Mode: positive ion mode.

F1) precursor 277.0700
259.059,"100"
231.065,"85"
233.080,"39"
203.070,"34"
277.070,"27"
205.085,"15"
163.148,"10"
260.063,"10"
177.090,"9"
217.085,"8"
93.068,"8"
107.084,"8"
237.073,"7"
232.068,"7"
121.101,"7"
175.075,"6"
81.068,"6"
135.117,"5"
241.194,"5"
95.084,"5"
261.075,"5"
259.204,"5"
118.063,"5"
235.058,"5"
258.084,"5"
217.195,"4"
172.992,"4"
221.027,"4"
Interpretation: Ion C14H13O6+, likely [M+H]+ of C14H12O6; structure open. tR 61 s.
Assigned peaks: 175.075 C11H11O2+ | 177.090 C11H13O2+ (loss of C3O4) | 203.070 C12H11O3+ (loss of C2H2O3) | 205.085 C12H13O3+ (loss of C2O3) | 231.065 C13H11O4+ (loss of CH2O2) | 233.080 C13H13O4+ (loss of CO2) | 259.059 C14H11O5+ (loss of H2O) | 277.070 C14H13O6+ (precursor)

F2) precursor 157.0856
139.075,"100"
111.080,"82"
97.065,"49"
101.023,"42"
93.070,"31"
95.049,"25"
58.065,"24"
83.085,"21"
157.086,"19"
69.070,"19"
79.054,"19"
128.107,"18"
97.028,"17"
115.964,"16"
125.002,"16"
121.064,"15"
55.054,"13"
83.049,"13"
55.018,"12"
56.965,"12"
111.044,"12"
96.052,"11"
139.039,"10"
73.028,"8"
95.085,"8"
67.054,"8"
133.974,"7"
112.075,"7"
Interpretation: Composition C8H13O3+; not identified further. tR 68 s.
Assigned peaks: 55.018 C3H3O+ | 55.054 C4H7+ | 67.054 C5H7+ (loss of C3H6O3) | 69.070 C5H9+ (loss of C3H4O3) | 73.028 C3H5O2+ (loss of C5H8O) | 79.054 C6H7+ (loss of C2H6O3) | 83.049 C5H7O+ (loss of C3H6O2) | 83.085 C6H11+ (loss of C2H2O3) | 93.070 C7H9+ (loss of CH2O2 + H2O) | 95.049 C6H7O+ (loss of C2H6O2) | 95.085 C7H11+ (loss of CH2O3) | 97.028 C5H5O2+ (loss of C3H8O) | 97.065 C6H9O+ (loss of C2H4O2) | 101.023 C4H5O3+ (loss of C4H8) | 111.044 C6H7O2+ (loss of C2H6O) | 111.080 C7H11O+ (loss of CH2O2) | 121.064 C8H9O+ (loss of 2 H2O) | 139.075 C8H11O2+ (loss of H2O) | 157.086 C8H13O3+ (precursor)

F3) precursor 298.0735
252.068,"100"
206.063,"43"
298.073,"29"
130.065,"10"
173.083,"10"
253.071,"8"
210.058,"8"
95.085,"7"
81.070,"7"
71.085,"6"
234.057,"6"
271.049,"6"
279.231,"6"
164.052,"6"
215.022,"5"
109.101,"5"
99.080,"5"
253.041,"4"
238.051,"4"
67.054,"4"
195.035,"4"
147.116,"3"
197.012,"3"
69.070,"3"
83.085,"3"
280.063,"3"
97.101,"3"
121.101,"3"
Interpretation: Ion C13H16NO5S+, likely [M+H]+ of C13H15NO5S; structure open. tR 63 s.
Assigned peaks: 71.085 C5H11+ | 81.070 C6H9+ | 95.085 C7H11+ | 99.080 C6H11O+ | 109.101 C8H13+ | 130.065 C9H8N+ | 164.052 C9H10NS+ | 206.063 C11H12NOS+ (loss of C2H4O4) | 210.058 C10H12NO2S+ (loss of C3H4O3) | 234.057 C12H12NO2S+ (loss of CH2O2 + H2O) | 252.068 C12H14NO3S+ (loss of CH2O2) | 298.073 C13H16NO5S+ (precursor)

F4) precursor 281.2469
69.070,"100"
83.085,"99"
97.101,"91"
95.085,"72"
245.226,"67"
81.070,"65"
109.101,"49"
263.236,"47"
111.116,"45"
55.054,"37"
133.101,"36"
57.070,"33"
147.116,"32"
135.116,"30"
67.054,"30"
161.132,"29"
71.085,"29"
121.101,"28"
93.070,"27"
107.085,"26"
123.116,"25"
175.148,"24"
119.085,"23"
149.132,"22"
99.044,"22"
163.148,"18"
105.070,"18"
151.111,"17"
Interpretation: Composition C18H33O2+; not identified further. Class: Fatty Acyls. tR 65 s.
Assigned peaks: 55.054 C4H7+ | 57.070 C4H9+ | 67.054 C5H7+ | 69.070 C5H9+ | 71.085 C5H11+ | 81.070 C6H9+ | 83.085 C6H11+ | 93.070 C7H9+ | 95.085 C7H11+ | 97.101 C7H13+ | 99.044 C5H7O2+ | 105.070 C8H9+ | 107.085 C8H11+ | 109.101 C8H13+ | 111.116 C8H15+ | 119.085 C9H11+ | 121.101 C9H13+ | 123.116 C9H15+ | 133.101 C10H13+ | 135.116 C10H15+ | 147.116 C11H15+ | 149.132 C11H17+ | 151.111 C10H15O+ | 163.148 C12H19+ | 245.226 C18H29+ (loss of 2 H2O) | 263.236 C18H31O+ (loss of H2O)

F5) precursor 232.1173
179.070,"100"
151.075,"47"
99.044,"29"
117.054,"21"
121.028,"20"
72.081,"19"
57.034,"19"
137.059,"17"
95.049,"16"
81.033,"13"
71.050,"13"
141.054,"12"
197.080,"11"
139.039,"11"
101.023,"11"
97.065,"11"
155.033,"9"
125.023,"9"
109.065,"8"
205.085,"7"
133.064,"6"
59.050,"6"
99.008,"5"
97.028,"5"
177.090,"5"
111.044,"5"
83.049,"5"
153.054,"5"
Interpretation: Ion C10H18NO5+, likely [M+NH4]+ of C10H14O5; structure open. tR 61 s.
Assigned peaks: 59.050 C3H7O+ | 71.050 C4H7O+ | 81.033 C5H5O+ | 83.049 C5H7O+ | 95.049 C6H7O+ | 97.028 C5H5O2+ | 97.065 C6H9O+ | 99.008 C4H3O3+ | 99.044 C5H7O2+ | 101.023 C4H5O3+ | 109.065 C7H9O+ | 111.044 C6H7O2+ | 117.054 C5H9O3+ | 121.028 C7H5O2+ | 125.023 C6H5O3+ | 133.064 C9H9O+ (loss of CH9NO4) | 137.059 C8H9O2+ (loss of C2H9NO3) | 139.039 C7H7O3+ (loss of C3H11NO2) | 141.054 C7H9O3+ (loss of C3H9NO2) | 151.075 C9H11O2+ (loss of CH7NO3) | 153.054 C8H9O3+ (loss of C2H9NO2) | 155.033 C7H7O4+ (loss of C3H11NO) | 179.070 C10H11O3+ (loss of 2 H2O + NH3) | 197.080 C10H13O4+ (loss of H2O + NH3)

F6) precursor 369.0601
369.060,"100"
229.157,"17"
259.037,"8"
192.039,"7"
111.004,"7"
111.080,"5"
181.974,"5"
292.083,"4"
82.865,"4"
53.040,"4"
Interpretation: Unknown. tR 64 s.

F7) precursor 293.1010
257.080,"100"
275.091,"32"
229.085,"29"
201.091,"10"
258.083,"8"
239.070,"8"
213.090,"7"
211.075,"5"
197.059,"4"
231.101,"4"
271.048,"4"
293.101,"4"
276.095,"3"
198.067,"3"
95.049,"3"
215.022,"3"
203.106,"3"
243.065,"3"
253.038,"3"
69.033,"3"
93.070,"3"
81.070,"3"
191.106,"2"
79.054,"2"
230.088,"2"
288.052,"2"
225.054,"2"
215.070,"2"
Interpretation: C15H16O6, [M+H]+: Altenuene or an isomer (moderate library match). COc1cc(O)c2c(c1)C1=CC(O)C(O)CC1(C)OC2=O. tR 67 s.
Assigned peaks: 69.033 C4H5O+ | 191.106 C12H15O2+ | 197.059 C13H9O2+ (loss of C2H8O4) | 201.091 C13H13O2+ (loss of C2H4O4) | 203.106 C13H15O2+ (loss of C2H2O4) | 211.075 C14H11O2+ (loss of CH6O4) | 213.090 C14H13O2+ (loss of CH4O4) | 215.070 C13H11O3+ (loss of C2H6O3) | 225.054 C14H9O3+ (loss of CH8O3) | 229.085 C14H13O3+ (loss of CH2O2 + H2O) | 231.101 C14H15O3+ (loss of CH2O3) | 239.070 C15H11O3+ (loss of 3 H2O) | 257.080 C15H13O4+ (loss of 2 H2O) | 275.091 C15H15O5+ (loss of H2O) | 293.101 C15H17O6+ (precursor)

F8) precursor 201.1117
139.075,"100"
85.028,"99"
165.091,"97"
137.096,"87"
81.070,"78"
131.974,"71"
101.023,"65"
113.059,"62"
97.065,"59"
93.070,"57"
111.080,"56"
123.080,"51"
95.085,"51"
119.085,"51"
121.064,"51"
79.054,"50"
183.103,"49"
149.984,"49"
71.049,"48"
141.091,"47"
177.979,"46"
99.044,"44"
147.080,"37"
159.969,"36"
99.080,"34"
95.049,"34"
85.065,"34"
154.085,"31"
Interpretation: Composition C10H17O4+; not identified further. tR 70 s.
Assigned peaks: 71.049 C4H7O+ | 79.054 C6H7+ | 81.070 C6H9+ | 85.028 C4H5O2+ | 85.065 C5H9O+ | 93.070 C7H9+ | 95.049 C6H7O+ | 95.085 C7H11+ | 97.065 C6H9O+ | 99.044 C5H7O2+ | 99.080 C6H11O+ | 101.023 C4H5O3+ | 111.080 C7H11O+ (loss of C3H6O3) | 113.059 C6H9O2+ (loss of C4H8O2) | 119.085 C9H11+ (loss of CH6O4) | 121.064 C8H9O+ (loss of C2H8O3) | 123.080 C8H11O+ (loss of C2H6O3) | 137.096 C9H13O+ (loss of CH2O2 + H2O) | 139.075 C8H11O2+ (loss of C2H6O2) | 141.091 C8H13O2+ (loss of C2H4O2) | 147.080 C10H11O+ (loss of 3 H2O) | 165.091 C10H13O2+ (loss of 2 H2O)

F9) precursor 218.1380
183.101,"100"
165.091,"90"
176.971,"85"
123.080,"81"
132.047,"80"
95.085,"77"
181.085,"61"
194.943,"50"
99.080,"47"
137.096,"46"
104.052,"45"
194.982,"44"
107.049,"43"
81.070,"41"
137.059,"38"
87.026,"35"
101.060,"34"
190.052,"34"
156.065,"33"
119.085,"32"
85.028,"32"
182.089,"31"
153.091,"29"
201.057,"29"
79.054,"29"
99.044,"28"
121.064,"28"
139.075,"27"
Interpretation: Composition C10H20NO4+; not identified further. tR 66 s.
Assigned peaks: 79.054 C6H7+ | 81.070 C6H9+ | 85.028 C4H5O2+ | 95.085 C7H11+ | 99.044 C5H7O2+ | 99.080 C6H11O+ | 101.060 C5H9O2+ | 107.049 C7H7O+ | 119.085 C9H11+ (loss of CH9NO4) | 121.064 C8H9O+ (loss of C2H11NO3) | 123.080 C8H11O+ (loss of C2H9NO3) | 137.059 C8H9O2+ (loss of C2H11NO2) | 137.096 C9H13O+ (loss of CH7NO3) | 139.075 C8H11O2+ (loss of C2H9NO2) | 153.091 C9H13O2+ (loss of CH7NO2) | 156.065 C7H10NO3+ (loss of C3H10O) | 165.091 C10H13O2+ (loss of 2 H2O + NH3) | 183.101 C10H15O3+ (loss of H2O + NH3)

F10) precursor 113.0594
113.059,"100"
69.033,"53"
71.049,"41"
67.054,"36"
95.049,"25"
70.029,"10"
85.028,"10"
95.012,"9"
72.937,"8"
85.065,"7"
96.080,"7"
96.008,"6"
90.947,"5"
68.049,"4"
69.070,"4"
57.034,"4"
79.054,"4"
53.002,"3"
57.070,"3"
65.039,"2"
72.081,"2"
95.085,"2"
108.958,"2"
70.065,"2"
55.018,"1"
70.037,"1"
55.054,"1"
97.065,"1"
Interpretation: Composition C6H9O2+; not identified further. tR 73 s.
Assigned peaks: 53.002 C3HO+ (loss of C3H8O) | 57.034 C3H5O+ (loss of C3H4O) | 57.070 C4H9+ (loss of C2O2) | 65.039 C5H5+ (loss of CH4O2) | 67.054 C5H7+ (loss of CH2O2) | 69.033 C4H5O+ (loss of C2H4O) | 69.070 C5H9+ (loss of CO2) | 71.049 C4H7O+ (loss of C2H2O) | 85.028 C4H5O2+ (loss of C2H4) | 85.065 C5H9O+ (loss of CO) | 95.049 C6H7O+ (loss of H2O) | 113.059 C6H9O2+ (precursor)

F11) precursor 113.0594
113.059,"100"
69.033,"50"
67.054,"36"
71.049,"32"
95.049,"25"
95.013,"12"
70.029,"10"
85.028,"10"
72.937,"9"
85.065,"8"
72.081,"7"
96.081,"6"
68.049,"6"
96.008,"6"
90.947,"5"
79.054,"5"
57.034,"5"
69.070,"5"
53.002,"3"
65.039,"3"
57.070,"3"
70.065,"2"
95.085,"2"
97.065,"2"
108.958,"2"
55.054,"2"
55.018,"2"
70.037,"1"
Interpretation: Composition C6H9O2+; not identified further. tR 62 s.
Assigned peaks: 53.002 C3HO+ (loss of C3H8O) | 57.034 C3H5O+ (loss of C3H4O) | 57.070 C4H9+ (loss of C2O2) | 65.039 C5H5+ (loss of CH4O2) | 67.054 C5H7+ (loss of CH2O2) | 69.033 C4H5O+ (loss of C2H4O) | 69.070 C5H9+ (loss of CO2) | 71.049 C4H7O+ (loss of C2H2O) | 85.028 C4H5O2+ (loss of C2H4) | 85.065 C5H9O+ (loss of CO) | 95.049 C6H7O+ (loss of H2O) | 113.059 C6H9O2+ (precursor)
Chance of each structure for C6H10O3 [M+H-H2O]+: (Hydroxyethyl)methacrylate, C=C(C)C(=O)OCCO (14%) | other (86%)

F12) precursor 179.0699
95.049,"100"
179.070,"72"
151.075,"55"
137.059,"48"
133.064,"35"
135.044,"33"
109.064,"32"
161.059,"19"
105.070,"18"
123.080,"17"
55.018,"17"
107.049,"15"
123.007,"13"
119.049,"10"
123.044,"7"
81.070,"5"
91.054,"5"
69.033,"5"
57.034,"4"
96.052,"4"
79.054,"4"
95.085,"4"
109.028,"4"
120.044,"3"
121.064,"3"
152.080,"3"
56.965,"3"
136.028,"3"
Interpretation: Composition C10H11O3+; not identified further. tR 71 s.
Assigned peaks: 55.018 C3H3O+ | 57.034 C3H5O+ | 69.033 C4H5O+ | 81.070 C6H9+ (loss of C4H2O3) | 91.054 C7H7+ (loss of C3H4O3) | 95.049 C6H7O+ (loss of C4H4O2) | 105.070 C8H9+ (loss of C2H2O3) | 107.049 C7H7O+ (loss of C3H4O2) | 109.064 C7H9O+ (loss of C3H2O2) | 119.049 C8H7O+ (loss of C2H4O2) | 123.044 C7H7O2+ (loss of C3H4O) | 123.080 C8H11O+ (loss of C2O2) | 133.064 C9H9O+ (loss of CH2O2) | 135.044 C8H7O2+ (loss of C2H4O) | 137.059 C8H9O2+ (loss of C2H2O) | 151.075 C9H11O2+ (loss of CO) | 161.059 C10H9O2+ (loss of H2O) | 179.070 C10H11O3+ (precursor)

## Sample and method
Sample origin: Alternaria
Mass spectrometer: Q Exactive
Preparation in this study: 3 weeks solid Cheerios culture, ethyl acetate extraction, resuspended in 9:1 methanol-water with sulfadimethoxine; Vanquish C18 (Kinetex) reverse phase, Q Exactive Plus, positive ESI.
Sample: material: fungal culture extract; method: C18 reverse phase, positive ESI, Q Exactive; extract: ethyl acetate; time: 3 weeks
Study: Chemical and Genetic Fungal Diversity
Repository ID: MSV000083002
